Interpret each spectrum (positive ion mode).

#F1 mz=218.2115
Peak: 88.076 / 39 [C4H10NO+]
Peak: 95.049 / 15
Peak: 99.044 / 19
Peak: 100.112 / 13 [C6H14N+]
Peak: 102.092 / 20 [C5H12NO+]
Peak: 113.060 / 12
Peak: 119.086 / 21
Peak: 123.081 / 12
Peak: 126.055 / 16
Peak: 130.123 / 17 [C7H16NO+]
Peak: 137.060 / 22
Peak: 137.096 / 15
Peak: 138.055 / 25
Peak: 141.055 / 14
Peak: 144.138 / 58 [C8H18NO+]
Peak: 155.070 / 16
Peak: 156.138 / 20 [C9H18NO+]
Peak: 159.092 / 11
Peak: 162.149 / 155 [C8H20NO2+]
Peak: 165.055 / 14
Peak: 165.091 / 47
Peak: 168.065 / 14
Peak: 174.186 / 27 [C10H24NO+]
Peak: 183.066 / 29
Peak: 183.102 / 70
Peak: 200.165 / 14
Peak: 201.076 / 14
Peak: 218.212 / 999 [precursor]
Ion formula C12H28NO2+; adduct and structure open. RT 1.4 min.
Structure candidates, most likely first: 0.30 dibutyl-bis(2-hydroxyethyl)azanium, CCCC[N+](CCO)(CCO)CCCC as [M]+; 0.04 Dodecanoic acid, CCCCCCCCCCCC(=O)O as [M+NH4]+; 0.66 none of these

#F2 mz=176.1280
Peak: 98.097 / 468 [C6H12N+]
Peak: 101.060 / 48 [C5H9O2+]
Peak: 116.107 / 702 [C6H14NO+]
Peak: 125.003 / 22
Peak: 130.066 / 25
Peak: 134.118 / 272 [C6H16NO2+]
Peak: 140.107 / 38
Peak: 158.118 / 999 [C8H16NO2+]
Peak: 176.128 / 41 [precursor]
Likely formula C8H17NO3 ([M+H]+, ion C8H18NO3+). RT 1.4 min.
Structure candidates for C8H17NO3 [M+H]+, most likely first: 0.12 N,N-bis(2-hydroxypropyl)acetamide, CC(=O)N(CC(C)O)CC(C)O; 0.88 none of these

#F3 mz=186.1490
Peak: 81.070 / 52 [C6H9+]
Peak: 83.086 / 113 [C6H11+]
Peak: 84.045 / 18
Peak: 85.065 / 18
Peak: 86.060 / 23
Peak: 95.086 / 24
Peak: 97.065 / 18
Peak: 98.060 / 29
Peak: 98.097 / 44 [C6H12N+]
Peak: 104.071 / 753 [C4H10NO2+]
Peak: 109.065 / 16
Peak: 114.091 / 19
Peak: 116.107 / 22
Peak: 123.081 / 30
Peak: 126.055 / 62
Peak: 126.092 / 16
Peak: 126.128 / 142 [C8H16N+]
Peak: 138.055 / 25
Peak: 140.071 / 26
Peak: 140.107 / 26
Peak: 140.143 / 35 [C9H18N+]
Peak: 144.066 / 45
Peak: 151.076 / 27
Peak: 158.082 / 17
Peak: 168.065 / 29
Peak: 168.101 / 67
Peak: 168.138 / 25
Peak: 186.149 / 999 [precursor]
Ion formula C10H20NO2+; adduct and structure open. RT 1.5 min.

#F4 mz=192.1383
Peak: 91.054 / 22
Peak: 97.065 / 55 [C6H9O+]
Peak: 100.076 / 55 [C5H10NO+]
Peak: 101.060 / 21
Peak: 109.065 / 34
Peak: 111.081 / 52 [C7H11O+]
Peak: 115.076 / 46
Peak: 119.049 / 999 [C8H7O+]
Peak: 129.055 / 59
Peak: 133.065 / 50 [C9H9O+]
Peak: 139.075 / 133
Peak: 146.060 / 22
Peak: 157.086 / 143
Peak: 174.091 / 30
Peak: 174.149 / 25
Peak: 175.097 / 31
Peak: 192.138 / 995 [precursor]
Ion formula C12H18NO+; adduct and structure open. Likely class: Benzene and substituted derivatives. RT 1.5 min.

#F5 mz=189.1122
Peak: 79.054 / 88 [C6H7+]
Peak: 81.070 / 198 [C6H9+]
Peak: 83.049 / 120 [C5H7O+]
Peak: 86.097 / 46
Peak: 88.076 / 68
Peak: 89.079 / 49
Peak: 93.070 / 62 [C7H9+]
Peak: 95.049 / 216 [C6H7O+]
Peak: 97.028 / 159 [C5H5O2+]
Peak: 97.065 / 184 [C6H9O+]
Peak: 99.081 / 177 [C6H11O+]
Peak: 101.060 / 51 [C5H9O2+]
Peak: 107.049 / 52 [C7H7O+]
Peak: 107.085 / 79 [C8H11+]
Peak: 109.065 / 183 [C7H9O+]
Peak: 111.044 / 51 [C6H7O2+]
Peak: 111.081 / 147 [C7H11O+]
Peak: 123.080 / 37
Peak: 125.060 / 184 [C7H9O2+]
Peak: 125.096 / 397 [C8H13O+]
Peak: 130.123 / 42
Peak: 131.126 / 87
Peak: 135.081 / 95 [C9H11O+]
Peak: 141.091 / 56 [C8H13O2+]
Peak: 153.056 / 47
Peak: 153.091 / 999 [C9H13O2+]
Peak: 171.102 / 77 [C9H15O3+]
Peak: 171.158 / 38
Likely formula C9H16O4 ([M+H]+, ion C9H17O4+). RT 1.5 min.

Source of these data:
Source given for the study: environmental samples
Mass spectrometer: Q Exactive
Study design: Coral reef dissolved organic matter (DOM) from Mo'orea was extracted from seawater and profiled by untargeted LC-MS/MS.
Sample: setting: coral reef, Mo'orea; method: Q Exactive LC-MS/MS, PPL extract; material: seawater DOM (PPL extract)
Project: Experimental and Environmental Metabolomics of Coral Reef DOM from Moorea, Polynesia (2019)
